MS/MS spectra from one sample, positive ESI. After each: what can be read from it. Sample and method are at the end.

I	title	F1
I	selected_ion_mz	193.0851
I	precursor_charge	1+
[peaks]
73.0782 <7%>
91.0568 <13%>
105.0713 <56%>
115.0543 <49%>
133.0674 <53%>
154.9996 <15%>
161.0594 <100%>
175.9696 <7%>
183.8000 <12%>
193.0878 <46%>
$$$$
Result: [M+H-H2O]+ of Sinapyl alcohol (C11H14O4); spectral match. COc1cc(C=CCO)cc(OC)c1O. (Phenols). tR 1.9 min.
Annotated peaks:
  115.0543: C9H7+
  161.0594: C10H9O2+
  193.0878: precursor

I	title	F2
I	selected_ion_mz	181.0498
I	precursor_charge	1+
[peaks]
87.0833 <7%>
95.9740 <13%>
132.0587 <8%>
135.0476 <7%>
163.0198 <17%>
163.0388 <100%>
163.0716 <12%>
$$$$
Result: Likely formula C9H8O4 ([M+H]+, ion C9H9O4+). (p = 0.92). tR 1.9 min.
Annotated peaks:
  163.0388: C9H7O3+
Ranked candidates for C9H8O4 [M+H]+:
  3-hydroxy-7-methoxy-3H-2-benzofuran-1-one, COc1cccc2c1C(=O)OC2O: 17%
  Caffeic acid, O=C(O)C=Cc1ccc(O)c(O)c1: 5%
  3-hydroxy-4-methoxy-3H-2-benzofuran-1-one, COc1cccc2c1C(O)OC2=O: 4%
  none of these: 74%

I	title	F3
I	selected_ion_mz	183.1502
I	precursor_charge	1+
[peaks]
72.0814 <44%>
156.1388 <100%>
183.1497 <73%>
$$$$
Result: Likely formula C10H18N2O ([M+H]+, ion C10H19N2O+). (p = 0.99). tR 3.1 min.
Annotated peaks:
  72.0814: C4H10N+
  156.1388: C9H18NO+
  183.1497: precursor

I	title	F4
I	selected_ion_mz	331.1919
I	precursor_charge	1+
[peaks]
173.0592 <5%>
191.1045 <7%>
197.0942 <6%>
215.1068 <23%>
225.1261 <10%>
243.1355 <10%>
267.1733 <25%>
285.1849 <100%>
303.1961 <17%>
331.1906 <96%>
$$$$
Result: Level 2: carnosol | C20H26O4 | [M+H]+ | CC(C)c1cc2c(c(O)c1O)C13CCCC(C)(C)C1CC2OC3=O. (Lipids and lipid-like molecules / Prenol lipids). tR 5.4 min.
Annotated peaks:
  173.0592: C11H9O2+
  197.0942: C14H13O+
  215.1068: C14H15O2+
  225.1261: C16H17O+
  267.1733: C19H23O+
  285.1849: C19H25O2+
  303.1961: C19H27O3+
  331.1906: precursor

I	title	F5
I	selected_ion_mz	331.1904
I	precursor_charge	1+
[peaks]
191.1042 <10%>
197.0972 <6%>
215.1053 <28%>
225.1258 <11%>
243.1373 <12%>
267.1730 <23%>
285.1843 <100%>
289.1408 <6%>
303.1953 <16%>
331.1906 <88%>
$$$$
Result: Level 2: carnosol | C20H26O4 | [M+H]+ | CC(C)c1cc2c(c(O)c1O)C13CCCC(C)(C)C1CC2OC3=O. (Lipids and lipid-like molecules > Prenol lipids). tR 5.5 min.
Annotated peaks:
  197.0972: C14H13O+
  215.1053: C14H15O2+
  225.1258: C16H17O+
  243.1373: C16H19O2+
  267.1730: C19H23O+
  285.1843: C19H25O2+
  289.1408: C17H21O4+
  303.1953: C19H27O3+
  331.1906: precursor

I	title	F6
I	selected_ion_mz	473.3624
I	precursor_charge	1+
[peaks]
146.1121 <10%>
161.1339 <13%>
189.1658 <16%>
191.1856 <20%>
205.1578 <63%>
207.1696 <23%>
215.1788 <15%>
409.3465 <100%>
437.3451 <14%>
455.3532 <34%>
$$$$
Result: Ion formula C30H49O4+; adduct and structure open. Class: Prenol lipids. (p = 1.00). tR 6.0 min.
Annotated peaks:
  205.1578: C14H21O+
  215.1788: C16H23+
  409.3465: C29H45O+
  455.3532: C30H47O3+
Ranked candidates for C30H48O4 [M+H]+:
  Echinocystic acid, CC1(C)CCC2(C(=O)O)C(O)CC3(C)C(=CCC4C5(C)CCC(O)C(C)(C)C5CCC43C)C2C1: 10%
  24-hydroxyursolic acid, CC1CCC2(C(=O)O)CCC3(C)C(=CCC4C5(C)CCC(O)C(C)(CO)C5CCC43C)C2C1C: 7%
  Maslinic acid, CC1(C)CCC2(C(=O)O)CCC3(C)C(=CCC4C5(C)CC(O)C(O)C(C)(C)C5CCC43C)C2C1: 7%
  Corosolic acid, CC1CCC2(C(=O)O)CCC3(C)C(=CCC4C5(C)CC(O)C(O)C(C)(C)C5CCC43C)C2C1C: 4%
  none of these: 72%

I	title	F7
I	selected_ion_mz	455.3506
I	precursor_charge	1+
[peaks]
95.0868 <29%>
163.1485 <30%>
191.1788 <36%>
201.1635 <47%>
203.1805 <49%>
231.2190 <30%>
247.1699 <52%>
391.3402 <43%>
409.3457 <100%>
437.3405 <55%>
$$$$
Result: Ion formula C30H47O3+; adduct and structure open. Class: Prenol lipids. (p = 1.00). tR 6.8 min.
Annotated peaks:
  163.1485: C12H19+
  191.1788: C14H23+
  201.1635: C15H21+
  203.1805: C15H23+
  247.1699: C16H23O2+
  409.3457: C29H45O+
  437.3405: C30H45O2+

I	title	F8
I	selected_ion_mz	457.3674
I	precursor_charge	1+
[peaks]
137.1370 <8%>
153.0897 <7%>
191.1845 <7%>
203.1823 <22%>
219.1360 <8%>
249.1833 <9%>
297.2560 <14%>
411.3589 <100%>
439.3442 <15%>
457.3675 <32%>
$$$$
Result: Ion formula C30H49O3+; adduct and structure open. Class: Prenol lipids. (p = 1.00). tR 7.1 min.
Annotated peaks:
  153.0897: C9H13O2+
  219.1360: C14H19O2+
  249.1833: C16H25O2+
  297.2560: C22H33+
  411.3589: C29H47O+
  457.3675: precursor
Ranked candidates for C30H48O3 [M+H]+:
  Betulinic Acid, C=C(C)C1CCC2(C(=O)O)CCC3(C)C(CCC4C5(C)CCC(O)C(C)(C)C5CCC43C)C12: 25%
  Ursolic acid, CC1CCC2(C(=O)O)CCC3(C)C(=CCC4C5(C)CCC(O)C(C)(C)C5CCC43C)C2C1C: 6%
  Oleanolic acid, CC1(C)CCC2(C(=O)O)CCC3(C)C(=CCC4C5(C)CCC(O)C(C)(C)C5CCC43C)C2C1: 3%
  none of these: 66%

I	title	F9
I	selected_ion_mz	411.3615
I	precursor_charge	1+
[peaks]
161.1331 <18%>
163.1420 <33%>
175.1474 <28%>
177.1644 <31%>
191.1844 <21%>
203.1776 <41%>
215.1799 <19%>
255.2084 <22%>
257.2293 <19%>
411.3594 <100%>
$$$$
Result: Ion formula C29H47O+; adduct and structure open. Possibly formed in the source. (p = 0.94). tR 7.1 min.
Annotated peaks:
  161.1331: C12H17+
  175.1474: C13H19+
  177.1644: C13H21+
  203.1776: C15H23+
  215.1799: C16H23+
  255.2084: C19H27+
  411.3594: precursor

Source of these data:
Species: Rosmarinus officinalis
Mass spectrometer: Maxis II qTOF
Sample: setting: plant zone 2; method: Maxis II qTOF; material: stem
Title: Rosmarinus officinalis - Rosemary plant - 3D molecular cartography
MassIVE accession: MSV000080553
